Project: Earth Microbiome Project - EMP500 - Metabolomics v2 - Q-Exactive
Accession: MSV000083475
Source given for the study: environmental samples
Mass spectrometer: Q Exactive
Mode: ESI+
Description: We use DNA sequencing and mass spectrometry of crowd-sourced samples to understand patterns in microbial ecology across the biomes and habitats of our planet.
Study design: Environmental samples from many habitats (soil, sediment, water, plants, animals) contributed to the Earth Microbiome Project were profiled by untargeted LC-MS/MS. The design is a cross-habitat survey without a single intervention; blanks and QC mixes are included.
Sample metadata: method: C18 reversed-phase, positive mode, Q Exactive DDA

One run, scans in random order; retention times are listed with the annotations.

{"spectrum_id": "S1", "precursor_mz": 118.0609, "charge": "1+", "masses": [55.029,58.066,58.954,59.050,59.073,59.931,60.081,72.056,72.081,73.040,76.039,76.933,76.964,94.943,99.980,100.024,100.050,101.034,112.954,118.061], "heights": [82,282,235,45,315,30,55,870,160,322,999,285,25,176,25,59,22,647,35,773], "assignment": ["C2H3N2+ (loss of CH5NO2)","","","","","","","","","C2H5N2O+ (loss of CH3NO)","C2H6NO2+ (loss of CH2N2)","","","","","","","C3H5N2O2+ (loss of NH3)","","C3H8N3O2+ precursor"]}
ID: C3H8N3O2+; most likely C3H7N3O2 as [M+H]+. No structure assigned. Likely class: Carboxylic acids and derivatives. Retention 0.3 min.

{"spectrum_id": "S2", "precursor_mz": 321.2071, "charge": "1+", "masses": [58.066,59.073,80.050,86.096,94.065,97.076,106.065,118.065,120.080,121.076,168.965,176.118,185.107,187.123,196.959,201.139,216.149,242.018,242.165,290.165,292.181,321.207], "heights": [747,52,24,726,49,156,49,52,16,56,16,66,31,42,30,32,308,39,67,29,26,999], "assignment": ["C3H8N+","","","C5H12N+","C6H8N+","C5H9N2+","C7H8N+","C8H8N+","","C7H9N2+","","C10H14N3+","C12H13N2+","C12H15N2+","","C13H17N2+","C13H18N3+","","C15H20N3+ (loss of C5H5N)","","","C20H25N4+ precursor"]}
ID: C20H25N4+; most likely C20H24N4 as [M+H]+. No structure assigned. Retention 0.5 min.

{"spectrum_id": "S3", "precursor_mz": 226.1184, "charge": "1+", "masses": [58.066,95.060,109.076,110.084,123.091,140.118,167.081,180.113,182.129,184.108,203.051,205.019,206.018,208.108,209.128,221.017,226.118], "heights": [51,24,25,237,999,42,134,92,278,131,23,46,63,78,40,36,962], "assignment": ["C3H8N+","","","","C7H11N2+","C7H14N3+ (loss of C3H2O3)","C8H11N2O2+ (loss of C2H5NO)","C9H14N3O+ (loss of CH2O2)","C9H16N3O+ (loss of CO2)","C8H14N3O2+ (loss of C2H2O)","","","","C10H14N3O2+ (loss of H2O)","","","C10H16N3O3+ precursor"]}
ID: C10H16N3O3+; most likely C10H15N3O3 as [M+H]+. No structure assigned. Likely class: Carboxylic acids and derivatives. Retention 0.4 min.
Possible structures for C10H15N3O3 [M+H]+ (probability): CC(=O)NC(Cc1cnc(C)n1C)C(=O)O (in silico): 14%; CC(=O)NC(Cc1c(C)ncn1C)C(=O)O (in silico): 3%; something else: 83%

{"spectrum_id": "S4", "precursor_mz": 235.1187, "charge": "1+", "masses": [70.065,82.053,83.060,95.060,110.071,121.039,138.066,162.102,166.061,190.097,207.124,217.108,235.119], "heights": [106,21,8,7,265,5,21,71,59,8,51,21,999], "assignment": ["C4H8N+","","","","C5H8N3+","","C6H8N3O+ (loss of C5H7NO)","C9H12N3+ (loss of C2H3NO2)","C7H8N3O2+ (loss of C4H7N)","C10H12N3O+ (loss of CH3NO)","C10H15N4O+ (loss of CO)","C11H13N4O+ (loss of H2O)","C11H15N4O2+ precursor"]}
ID: Cyclo(his-pro), C11H14N4O2, [M+H]+, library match (level 2). SMILES O=C1NC(Cc2cnc[nH]2)C(=O)N2CCCC12. Compound class: Carboxylic acids and derivatives. Retention 0.3 min.

{"spectrum_id": "S5", "precursor_mz": 193.0891, "charge": "1+", "masses": [57.034,61.029,71.013,71.049,99.044,103.039,113.060,117.054,131.070,176.056], "heights": [216,75,37,185,65,197,85,36,999,48], "assignment": ["C3H5O+","C2H5O2+","C3H3O2+","C4H7O+","C5H7O2+ (loss of C3H10OS)","C4H7O3+ (loss of C4H10S)","C6H9O2+ (loss of C2H8OS)","C5H9O3+ (loss of C3H8S)","C6H11O3+ (loss of C2H6S)",""]}
ID: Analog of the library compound (C[S+](C)CCC(O)CC(=O)[O-]); mass difference +14.0157, +CH2. Likely C8H16O3S, observed as [M+H]+. The link is tentative. Retention 0.4 min.

{"spectrum_id": "S6", "precursor_mz": 201.0689, "charge": "1+", "masses": [123.091,141.048,142.056,155.064,155.118,168.035,186.045,190.989,201.069], "heights": [8,6,49,10,32,115,152,7,999], "assignment": ["C7H11N2+ (loss of CH2O2S)","","","C7H11N2S+ (loss of CH2O2)","","C7H8N2OS+•","C7H10N2O2S+•","","C8H13N2O2S+ precursor"]}
ID: C8H13N2O2S+; most likely C8H12N2O2S as [M+H]+. No structure assigned. Retention 0.3 min.

{"spectrum_id": "S7", "precursor_mz": 161.1071, "charge": "1+", "masses": [58.066,59.069,80.050,86.096,93.057,94.065,106.065,118.065,161.107], "heights": [999,43,258,73,44,57,112,44,79], "assignment": ["C3H8N+","","C5H6N+ (loss of C5H7N)","","","C6H8N+ (loss of C4H5N)","C7H8N+ (loss of C3H5N)","C8H8N+ (loss of C2H5N)","C10H13N2+ precursor"]}
ID: The ion is C10H13N2+. Retention 0.5 min.

{"spectrum_id": "S8", "precursor_mz": 254.1609, "charge": "1+", "masses": [70.065,98.060,125.071,167.118,194.128,195.112,237.134,254.161], "heights": [30,23,32,81,128,999,55,814], "assignment": ["","","","C9H15N2O+ (loss of C2H5N3O)","C10H16N3O+ (loss of CH4N2O)","C10H15N2O2+ (loss of CH5N3)","C11H17N4O2+ (loss of NH3)","C11H20N5O2+ precursor"]}
ID: C11H20N5O2+; most likely C11H19N5O2 as [M+H]+. No structure assigned. Likely class: Carboxylic acids and derivatives. Retention 0.3 min.
Possible structures for C11H19N5O2 [M+H]+ (probability): Verpacamide A, NC(N)=NCCCC1NC(=O)C2CCCN2C1=O: 59%; something else: 41%

{"spectrum_id": "S9", "precursor_mz": 114.1025, "charge": "1+", "masses": [54.034,55.029,55.055,56.050,56.965,58.066,60.056,68.050,69.070,70.065,72.056,72.081,72.937,72.960,73.064,80.050,82.065,97.076,100.024,114.102], "heights": [6,13,204,18,55,21,123,16,6,10,286,212,6,14,9,20,7,154,10,999], "assignment": ["","C2H3N2+ (loss of C3H9N)","C4H7+ (loss of CH5N3)","C3H6N+ (loss of C2H6N2)","","C3H8N+ (loss of C2H4N2)","","C4H6N+ (loss of CH6N2)","","","","C4H10N+ (loss of CH2N2)","","","","","","C5H9N2+ (loss of NH3)","","C5H12N3+ precursor"]}
ID: The ion is C5H12N3+. Retention 0.3 min.

{"spectrum_id": "S10", "precursor_mz": 423.0468, "charge": "1+", "masses": [58.066,59.073,86.096,100.112,224.991,226.989,423.046], "heights": [484,286,999,34,41,44,902], "assignment": ["C3H8N+","","C5H12N+","","C10H10BrO+","","C19H21BrClN2O2+ precursor"]}
ID: Level 4: C19H20BrClN2O2 | [M+H]+. Retention 0.6 min.
